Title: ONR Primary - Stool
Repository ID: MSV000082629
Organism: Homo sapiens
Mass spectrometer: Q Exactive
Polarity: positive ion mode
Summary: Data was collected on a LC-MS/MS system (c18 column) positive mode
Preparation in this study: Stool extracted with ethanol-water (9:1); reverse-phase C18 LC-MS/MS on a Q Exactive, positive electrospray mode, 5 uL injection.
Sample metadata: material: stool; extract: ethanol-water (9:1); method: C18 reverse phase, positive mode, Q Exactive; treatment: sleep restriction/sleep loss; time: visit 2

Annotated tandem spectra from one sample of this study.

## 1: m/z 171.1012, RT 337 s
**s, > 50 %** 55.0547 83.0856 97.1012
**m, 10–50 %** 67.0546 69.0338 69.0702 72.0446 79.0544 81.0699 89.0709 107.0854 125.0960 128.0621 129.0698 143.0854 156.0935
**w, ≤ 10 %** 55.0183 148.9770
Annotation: Composition C9H15O3+; not identified further. (p = 1.00).
Assigned peaks: 55.0183: C3H3O+; 55.0547: C4H7+; 67.0546: C5H7+; 69.0338: C4H5O+; 69.0702: C5H9+; 79.0544: C6H7+; 81.0699: C6H9+; 83.0856: C6H11+; 97.1012: C7H13+; 107.0854: C8H11+; 125.0960: C8H13O+

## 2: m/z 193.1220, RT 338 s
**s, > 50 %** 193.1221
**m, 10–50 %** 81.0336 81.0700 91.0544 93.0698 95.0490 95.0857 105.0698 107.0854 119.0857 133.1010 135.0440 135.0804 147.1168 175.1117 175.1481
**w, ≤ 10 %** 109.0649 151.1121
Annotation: Composition C12H17O2+; not identified further. (p = 1.00).
Assigned peaks: 81.0336: C5H5O+; 81.0700: C6H9+; 91.0544: C7H7+; 93.0698: C7H9+; 95.0490: C6H7O+; 95.0857: C7H11+; 105.0698: C8H9+; 107.0854: C8H11+; 109.0649: C7H9O+; 119.0857: C9H11+; 133.1010: C10H13+; 135.0440: C8H7O2+; 135.0804: C9H11O+; 147.1168: C11H15+; 151.1121: C10H15O+; 175.1117: C12H15O+; 193.1221: precursor

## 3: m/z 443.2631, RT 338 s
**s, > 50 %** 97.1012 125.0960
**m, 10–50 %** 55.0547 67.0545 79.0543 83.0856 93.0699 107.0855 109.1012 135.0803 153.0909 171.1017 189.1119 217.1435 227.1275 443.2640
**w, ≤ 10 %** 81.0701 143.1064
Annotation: Ion formula probably C23H39O8+. (p = 0.78).
Assigned peaks: 55.0547: C4H7+; 67.0545: C5H7+; 79.0543: C6H7+; 81.0701: C6H9+; 83.0856: C6H11+; 93.0699: C7H9+; 97.1012: C7H13+; 107.0855: C8H11+; 109.1012: C8H13+; 125.0960: C8H13O+; 135.0803: C9H11O+; 143.1064: C8H15O2+; 153.0909: C9H13O2+; 171.1017: C9H15O3+; 189.1119: C9H17O4+; 217.1435: C11H21O4+; 227.1275: C12H19O4+; 443.2640: precursor

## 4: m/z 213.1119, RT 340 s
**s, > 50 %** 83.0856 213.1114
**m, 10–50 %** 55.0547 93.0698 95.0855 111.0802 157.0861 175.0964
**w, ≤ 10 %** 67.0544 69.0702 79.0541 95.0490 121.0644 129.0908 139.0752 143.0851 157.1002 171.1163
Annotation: Composition C11H17O4+; not identified further. (p = 0.99).
Assigned peaks: 55.0547: C4H7+; 67.0544: C5H7+; 69.0702: C5H9+; 79.0541: C6H7+; 83.0856: C6H11+; 93.0698: C7H9+; 95.0855: C7H11+; 111.0802: C7H11O+; 121.0644: C8H9O+; 129.0908: C7H13O2+; 139.0752: C8H11O2+; 157.0861: C8H13O3+; 175.0964: C8H15O4+; 213.1114: precursor

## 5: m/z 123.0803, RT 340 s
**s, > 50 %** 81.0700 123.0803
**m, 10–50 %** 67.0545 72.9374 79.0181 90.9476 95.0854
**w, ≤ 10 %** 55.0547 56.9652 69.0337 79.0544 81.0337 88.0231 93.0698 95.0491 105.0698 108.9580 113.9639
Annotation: Composition C8H11O+; not identified further. (p = 1.00).
Assigned peaks: 55.0547: C4H7+; 67.0545: C5H7+; 69.0337: C4H5O+; 79.0181: C5H3O+; 79.0544: C6H7+; 81.0337: C5H5O+; 81.0700: C6H9+; 93.0698: C7H9+; 95.0491: C6H7O+; 95.0854: C7H11+; 105.0698: C8H9+; 123.0803: precursor

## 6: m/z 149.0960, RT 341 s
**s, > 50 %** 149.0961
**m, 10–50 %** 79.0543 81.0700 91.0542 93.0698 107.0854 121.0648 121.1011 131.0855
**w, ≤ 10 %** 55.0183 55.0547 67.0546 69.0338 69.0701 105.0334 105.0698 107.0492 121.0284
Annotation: Composition C10H13O+; not identified further. (p = 1.00).
Assigned peaks: 55.0183: C3H3O+; 55.0547: C4H7+; 67.0546: C5H7+; 69.0338: C4H5O+; 69.0701: C5H9+; 79.0543: C6H7+; 81.0700: C6H9+; 91.0542: C7H7+; 93.0698: C7H9+; 105.0334: C7H5O+; 105.0698: C8H9+; 107.0492: C7H7O+; 107.0854: C8H11+; 121.0648: C8H9O+; 121.1011: C9H13+; 131.0855: C10H11+; 149.0961: precursor

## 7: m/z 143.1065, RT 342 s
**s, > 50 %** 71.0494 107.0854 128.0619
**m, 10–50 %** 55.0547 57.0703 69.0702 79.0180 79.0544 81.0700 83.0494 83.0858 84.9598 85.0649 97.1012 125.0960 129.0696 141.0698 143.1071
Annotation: Composition C8H15O2+; not identified further. (p = 1.00).
Assigned peaks: 55.0547: C4H7+; 57.0703: C4H9+; 69.0702: C5H9+; 71.0494: C4H7O+; 79.0544: C6H7+; 81.0700: C6H9+; 83.0494: C5H7O+; 83.0858: C6H11+; 85.0649: C5H9O+; 97.1012: C7H13+; 107.0854: C8H11+; 125.0960: C8H13O+; 143.1071: precursor

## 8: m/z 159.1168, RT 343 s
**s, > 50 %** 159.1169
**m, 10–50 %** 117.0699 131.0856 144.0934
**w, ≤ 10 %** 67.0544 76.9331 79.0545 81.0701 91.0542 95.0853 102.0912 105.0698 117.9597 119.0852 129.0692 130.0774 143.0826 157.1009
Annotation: Composition C12H15+; not identified further. (p = 1.00).
Assigned peaks: 67.0544: C5H7+; 91.0542: C7H7+; 95.0853: C7H11+; 105.0698: C8H9+; 117.0699: C9H9+; 119.0852: C9H11+; 129.0692: C10H9+; 131.0856: C10H11+; 144.0934: C11H12+•; 159.1169: precursor

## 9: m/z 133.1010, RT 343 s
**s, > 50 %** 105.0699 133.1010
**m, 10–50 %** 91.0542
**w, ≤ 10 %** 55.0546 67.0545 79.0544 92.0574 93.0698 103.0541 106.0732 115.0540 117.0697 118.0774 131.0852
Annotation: Composition C10H13+; not identified further. (p = 1.00).
Assigned peaks: 79.0544: C6H7+; 91.0542: C7H7+; 105.0699: C8H9+; 133.1010: precursor

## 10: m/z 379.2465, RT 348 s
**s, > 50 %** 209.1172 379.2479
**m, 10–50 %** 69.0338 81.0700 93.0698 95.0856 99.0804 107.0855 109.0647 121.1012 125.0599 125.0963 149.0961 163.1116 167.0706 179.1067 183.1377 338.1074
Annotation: Ion formula probably C22H35O5+. Another ion of the same compound would help confirm this. (p = 0.82).
Assigned peaks: 69.0338: C4H5O+; 81.0700: C6H9+; 93.0698: C7H9+; 95.0856: C7H11+; 99.0804: C6H11O+; 107.0855: C8H11+; 109.0647: C7H9O+; 121.1012: C9H13+; 125.0599: C7H9O2+; 125.0963: C8H13O+; 149.0961: C10H13O+; 163.1116: C11H15O+; 167.0706: C9H11O3+; 179.1067: C11H15O2+; 183.1377: C11H19O2+; 209.1172: C12H17O3+; 379.2479: precursor

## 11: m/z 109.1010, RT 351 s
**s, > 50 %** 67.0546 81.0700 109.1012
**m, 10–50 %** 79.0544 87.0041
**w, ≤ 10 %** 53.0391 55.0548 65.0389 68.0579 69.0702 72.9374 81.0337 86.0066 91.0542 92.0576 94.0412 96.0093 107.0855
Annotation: Composition C8H13+; not identified further. Possibly formed in the source. (p = 1.00).
Assigned peaks: 55.0548: C4H7+; 67.0546: C5H7+; 69.0702: C5H9+; 79.0544: C6H7+; 81.0700: C6H9+; 109.1012: precursor

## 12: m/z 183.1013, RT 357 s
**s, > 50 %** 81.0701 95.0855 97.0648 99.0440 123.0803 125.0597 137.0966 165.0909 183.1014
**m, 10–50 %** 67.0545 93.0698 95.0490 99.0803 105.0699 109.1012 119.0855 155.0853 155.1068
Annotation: Composition C10H15O3+; not identified further. (p = 1.00).
Assigned peaks: 67.0545: C5H7+; 81.0701: C6H9+; 93.0698: C7H9+; 95.0490: C6H7O+; 95.0855: C7H11+; 97.0648: C6H9O+; 99.0440: C5H7O2+; 99.0803: C6H11O+; 105.0699: C8H9+; 109.1012: C8H13+; 119.0855: C9H11+; 123.0803: C8H11O+; 125.0597: C7H9O2+; 137.0966: C9H13O+; 155.1068: C9H15O2+; 165.0909: C10H13O2+; 183.1014: precursor

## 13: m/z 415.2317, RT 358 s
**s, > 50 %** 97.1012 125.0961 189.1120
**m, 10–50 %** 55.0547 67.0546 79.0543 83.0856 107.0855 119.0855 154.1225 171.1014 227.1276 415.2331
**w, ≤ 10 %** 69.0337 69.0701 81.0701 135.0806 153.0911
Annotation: Composition C21H35O8+; not identified further. (p = 0.94).
Assigned peaks: 55.0547: C4H7+; 67.0546: C5H7+; 69.0337: C4H5O+; 69.0701: C5H9+; 79.0543: C6H7+; 81.0701: C6H9+; 83.0856: C6H11+; 97.1012: C7H13+; 107.0855: C8H11+; 119.0855: C9H11+; 125.0961: C8H13O+; 135.0806: C9H11O+; 153.0911: C9H13O2+; 171.1014: C9H15O3+; 189.1120: C9H17O4+; 227.1276: C12H19O4+; 415.2331: precursor

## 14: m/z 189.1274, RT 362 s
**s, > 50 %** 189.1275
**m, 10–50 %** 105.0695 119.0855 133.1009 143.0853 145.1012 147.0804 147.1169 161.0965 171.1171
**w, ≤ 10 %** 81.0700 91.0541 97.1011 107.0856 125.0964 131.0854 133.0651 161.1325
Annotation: Composition C13H17O+; not identified further. (p = 1.00).
Assigned peaks: 81.0700: C6H9+; 91.0541: C7H7+; 97.1011: C7H13+; 105.0695: C8H9+; 107.0856: C8H11+; 119.0855: C9H11+; 125.0964: C8H13O+; 131.0854: C10H11+; 133.0651: C9H9O+; 133.1009: C10H13+; 143.0853: C11H11+; 145.1012: C11H13+; 147.0804: C10H11O+; 147.1169: C11H15+; 161.0965: C11H13O+; 161.1325: C12H17+; 171.1171: C13H15+; 189.1275: precursor

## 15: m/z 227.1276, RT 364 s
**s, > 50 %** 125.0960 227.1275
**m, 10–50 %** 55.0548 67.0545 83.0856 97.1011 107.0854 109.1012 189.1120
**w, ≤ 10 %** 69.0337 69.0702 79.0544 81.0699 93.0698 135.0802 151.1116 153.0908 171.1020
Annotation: Composition C12H19O4+; not identified further. (p = 1.00).
Assigned peaks: 55.0548: C4H7+; 67.0545: C5H7+; 69.0337: C4H5O+; 69.0702: C5H9+; 79.0544: C6H7+; 81.0699: C6H9+; 83.0856: C6H11+; 93.0698: C7H9+; 97.1011: C7H13+; 107.0854: C8H11+; 109.1012: C8H13+; 125.0960: C8H13O+; 135.0802: C9H11O+; 151.1116: C10H15O+; 153.0908: C9H13O2+; 171.1020: C9H15O3+; 189.1120: C9H17O4+; 227.1275: precursor

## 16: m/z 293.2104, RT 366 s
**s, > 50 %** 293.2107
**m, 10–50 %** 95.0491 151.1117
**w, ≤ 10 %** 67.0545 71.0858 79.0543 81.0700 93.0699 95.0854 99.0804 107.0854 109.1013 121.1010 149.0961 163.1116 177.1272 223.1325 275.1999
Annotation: Composition C18H29O3+; not identified further. (p = 1.00).
Assigned peaks: 67.0545: C5H7+; 71.0858: C5H11+; 79.0543: C6H7+; 81.0700: C6H9+; 93.0699: C7H9+; 95.0491: C6H7O+; 95.0854: C7H11+; 99.0804: C6H11O+; 107.0854: C8H11+; 109.1013: C8H13+; 121.1010: C9H13+; 149.0961: C10H13O+; 151.1117: C10H15O+; 163.1116: C11H15O+; 177.1272: C12H17O+; 223.1325: C13H19O3+; 275.1999: C18H27O2+; 293.2107: precursor

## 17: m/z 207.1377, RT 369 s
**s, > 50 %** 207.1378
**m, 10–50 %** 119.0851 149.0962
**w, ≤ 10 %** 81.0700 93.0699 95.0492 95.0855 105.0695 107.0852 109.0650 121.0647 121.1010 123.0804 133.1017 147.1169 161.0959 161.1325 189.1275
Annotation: C13H19O2+; most likely C13H18O2 as [M+H]+. No structure assigned. (p = 0.78).
Assigned peaks: 81.0700: C6H9+; 93.0699: C7H9+; 95.0492: C6H7O+; 95.0855: C7H11+; 105.0695: C8H9+; 107.0852: C8H11+; 109.0650: C7H9O+; 119.0851: C9H11+; 121.0647: C8H9O+; 121.1010: C9H13+; 123.0804: C8H11O+; 133.1017: C10H13+; 147.1169: C11H15+; 149.0962: C10H13O+; 161.0959: C11H13O+; 161.1325: C12H17+; 189.1275: C13H17O+; 207.1378: precursor
Structure candidates for C13H18O2 [M+H]+, most likely first: 4-Oxo-b-ionone, CC(=O)C=CC1=C(C)C(=O)CCC1(C)C: 0.07; CC1=CCC2(O1)C(C)=CC(=O)CC2(C)C: 0.06; 3,5,5-trimethyl-4-[(E)-3-oxobut-1-enyl]cyclohex-3-en-1-one, CC(=O)C=CC1=C(C)CC(=O)CC1(C)C: 0.05; other: 0.82

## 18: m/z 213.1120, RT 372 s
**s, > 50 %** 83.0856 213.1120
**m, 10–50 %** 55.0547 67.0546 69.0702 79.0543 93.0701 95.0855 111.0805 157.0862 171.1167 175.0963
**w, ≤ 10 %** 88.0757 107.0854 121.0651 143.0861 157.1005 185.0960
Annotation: C11H17O4+; most likely C11H16O4 as [M+H]+. No structure assigned. (p = 0.75).
Assigned peaks: 55.0547: C4H7+; 67.0546: C5H7+; 69.0702: C5H9+; 79.0543: C6H7+; 83.0856: C6H11+; 93.0701: C7H9+; 95.0855: C7H11+; 107.0854: C8H11+; 111.0805: C7H11O+; 121.0651: C8H9O+; 157.0862: C8H13O3+; 175.0963: C8H15O4+; 213.1120: precursor
Structure candidates, most likely first: 8-oxo-8-prop-2-ynoxyoctanoic acid, C#CCOC(=O)CCCCCCC(=O)O as [M+H]+: 0.29; 8-(oxiran-2-ylmethoxy)-8-oxooctanoic acid, O=C(O)CCCCCCC(=O)OCC1CO1 as [M+H-H2O]+: 0.07; other: 0.64

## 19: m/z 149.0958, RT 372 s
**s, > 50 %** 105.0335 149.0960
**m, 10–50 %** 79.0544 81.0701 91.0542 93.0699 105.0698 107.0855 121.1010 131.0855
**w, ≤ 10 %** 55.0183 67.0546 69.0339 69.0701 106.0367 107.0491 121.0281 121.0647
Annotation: Composition C10H13O+; not identified further. (p = 1.00) May be an in-source fragment of 17.
Assigned peaks: 55.0183: C3H3O+; 67.0546: C5H7+; 69.0339: C4H5O+; 69.0701: C5H9+; 79.0544: C6H7+; 81.0701: C6H9+; 91.0542: C7H7+; 93.0699: C7H9+; 105.0335: C7H5O+; 105.0698: C8H9+; 107.0491: C7H7O+; 107.0855: C8H11+; 121.0647: C8H9O+; 121.1010: C9H13+; 131.0855: C10H11+; 149.0960: precursor

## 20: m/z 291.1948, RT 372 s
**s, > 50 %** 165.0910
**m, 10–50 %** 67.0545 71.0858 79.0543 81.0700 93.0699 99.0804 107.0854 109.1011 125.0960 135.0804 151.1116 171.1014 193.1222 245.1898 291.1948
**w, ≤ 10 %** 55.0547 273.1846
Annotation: Composition C18H27O3+; not identified further. (p = 1.00).
Assigned peaks: 55.0547: C4H7+; 67.0545: C5H7+; 71.0858: C5H11+; 79.0543: C6H7+; 81.0700: C6H9+; 93.0699: C7H9+; 99.0804: C6H11O+; 107.0854: C8H11+; 109.1011: C8H13+; 125.0960: C8H13O+; 135.0804: C9H11O+; 151.1116: C10H15O+; 165.0910: C10H13O2+; 171.1014: C9H15O3+; 193.1222: C12H17O2+; 245.1898: C17H25O+; 273.1846: C18H25O2+; 291.1948: precursor

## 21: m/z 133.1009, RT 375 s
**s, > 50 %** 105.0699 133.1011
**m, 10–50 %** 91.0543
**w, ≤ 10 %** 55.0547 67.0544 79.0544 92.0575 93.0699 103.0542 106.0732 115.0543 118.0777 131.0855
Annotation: Composition C10H13+; not identified further. (p = 1.00).
Assigned peaks: 79.0544: C6H7+; 91.0543: C7H7+; 93.0699: C7H9+; 105.0699: C8H9+; 133.1011: precursor

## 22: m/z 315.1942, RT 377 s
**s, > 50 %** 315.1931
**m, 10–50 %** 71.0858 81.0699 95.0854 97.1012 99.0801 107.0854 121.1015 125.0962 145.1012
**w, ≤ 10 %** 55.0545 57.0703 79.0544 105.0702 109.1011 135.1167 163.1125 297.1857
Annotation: Not annotated.

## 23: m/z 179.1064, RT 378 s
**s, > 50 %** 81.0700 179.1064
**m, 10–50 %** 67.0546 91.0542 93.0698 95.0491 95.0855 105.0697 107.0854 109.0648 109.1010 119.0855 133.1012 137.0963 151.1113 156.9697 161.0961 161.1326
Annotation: Composition C11H15O2+; not identified further. (p = 0.99).
Assigned peaks: 67.0546: C5H7+; 81.0700: C6H9+; 91.0542: C7H7+; 93.0698: C7H9+; 95.0491: C6H7O+; 95.0855: C7H11+; 105.0697: C8H9+; 107.0854: C8H11+; 109.0648: C7H9O+; 109.1010: C8H13+; 119.0855: C9H11+; 133.1012: C10H13+; 137.0963: C9H13O+; 151.1113: C10H15O+; 161.0961: C11H13O+; 179.1064: precursor

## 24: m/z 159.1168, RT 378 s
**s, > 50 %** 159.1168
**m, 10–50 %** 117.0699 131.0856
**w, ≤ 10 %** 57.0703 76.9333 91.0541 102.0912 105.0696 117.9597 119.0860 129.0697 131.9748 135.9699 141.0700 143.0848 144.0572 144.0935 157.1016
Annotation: Composition C12H15+; not identified further. (p = 1.00).
Assigned peaks: 57.0703: C4H9+; 91.0541: C7H7+; 105.0696: C8H9+; 117.0699: C9H9+; 119.0860: C9H11+; 129.0697: C10H9+; 131.0856: C10H11+; 143.0848: C11H11+; 144.0935: C11H12+•; 159.1168: precursor

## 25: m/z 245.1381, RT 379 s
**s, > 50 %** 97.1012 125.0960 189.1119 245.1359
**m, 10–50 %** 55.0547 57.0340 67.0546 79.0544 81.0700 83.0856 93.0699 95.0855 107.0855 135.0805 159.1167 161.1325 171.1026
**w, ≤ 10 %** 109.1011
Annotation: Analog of Diethyl 2-methyl-3-oxosuccinate (CCOC(=O)C(=O)C(C)C(=O)OCC); mass difference +42.0470, +C3H6. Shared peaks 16, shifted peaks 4. Formula C12H20O5, [M+H]+. The formula is firmer than the structure.
Assigned peaks: 55.0547: C4H7+; 57.0340: C3H5O+; 67.0546: C5H7+; 79.0544: C6H7+; 81.0700: C6H9+; 83.0856: C6H11+; 93.0699: C7H9+; 97.1012: C7H13+; 107.0855: C8H11+; 109.1011: C8H13+; 125.0960: C8H13O+; 135.0805: C9H11O+; 189.1119: C9H17O4+; 245.1359: precursor

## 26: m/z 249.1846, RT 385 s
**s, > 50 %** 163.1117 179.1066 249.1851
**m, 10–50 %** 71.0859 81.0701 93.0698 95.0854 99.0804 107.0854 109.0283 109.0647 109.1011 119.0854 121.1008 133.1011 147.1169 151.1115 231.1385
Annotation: Composition C16H25O2+; not identified further. (p = 1.00).
Assigned peaks: 71.0859: C5H11+; 81.0701: C6H9+; 93.0698: C7H9+; 95.0854: C7H11+; 99.0804: C6H11O+; 107.0854: C8H11+; 109.0283: C6H5O2+; 109.0647: C7H9O+; 109.1011: C8H13+; 119.0854: C9H11+; 121.1008: C9H13+; 133.1011: C10H13+; 147.1169: C11H15+; 151.1115: C10H15O+; 163.1117: C11H15O+; 179.1066: C11H15O2+; 249.1851: precursor

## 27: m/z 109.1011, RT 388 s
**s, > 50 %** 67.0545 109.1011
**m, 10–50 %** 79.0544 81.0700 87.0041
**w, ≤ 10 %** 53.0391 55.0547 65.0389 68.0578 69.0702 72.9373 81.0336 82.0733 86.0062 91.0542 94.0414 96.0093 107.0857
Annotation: Composition C8H13+; not identified further. Possibly formed in the source. (p = 1.00).
Assigned peaks: 55.0547: C4H7+; 67.0545: C5H7+; 79.0544: C6H7+; 81.0700: C6H9+; 109.1011: precursor

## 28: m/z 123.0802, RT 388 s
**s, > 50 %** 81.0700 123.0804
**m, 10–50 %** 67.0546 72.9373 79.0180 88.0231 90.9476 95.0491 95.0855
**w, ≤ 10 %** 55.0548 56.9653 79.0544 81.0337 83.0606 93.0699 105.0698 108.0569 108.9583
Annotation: Composition C8H11O+; not identified further. (p = 1.00).
Assigned peaks: 55.0548: C4H7+; 67.0546: C5H7+; 79.0180: C5H3O+; 79.0544: C6H7+; 81.0337: C5H5O+; 81.0700: C6H9+; 93.0699: C7H9+; 95.0491: C6H7O+; 95.0855: C7H11+; 105.0698: C8H9+; 123.0804: precursor

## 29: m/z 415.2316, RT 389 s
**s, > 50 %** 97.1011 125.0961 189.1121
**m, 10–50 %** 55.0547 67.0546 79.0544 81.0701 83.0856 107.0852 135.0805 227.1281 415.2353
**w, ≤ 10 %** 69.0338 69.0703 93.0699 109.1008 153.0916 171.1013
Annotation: Composition C21H35O8+; not identified further. (p = 0.94).
Assigned peaks: 55.0547: C4H7+; 67.0546: C5H7+; 69.0338: C4H5O+; 69.0703: C5H9+; 79.0544: C6H7+; 81.0701: C6H9+; 83.0856: C6H11+; 93.0699: C7H9+; 97.1011: C7H13+; 107.0852: C8H11+; 109.1008: C8H13+; 125.0961: C8H13O+; 135.0805: C9H11O+; 153.0916: C9H13O2+; 171.1013: C9H15O3+; 189.1121: C9H17O4+; 227.1281: C12H19O4+; 415.2353: precursor
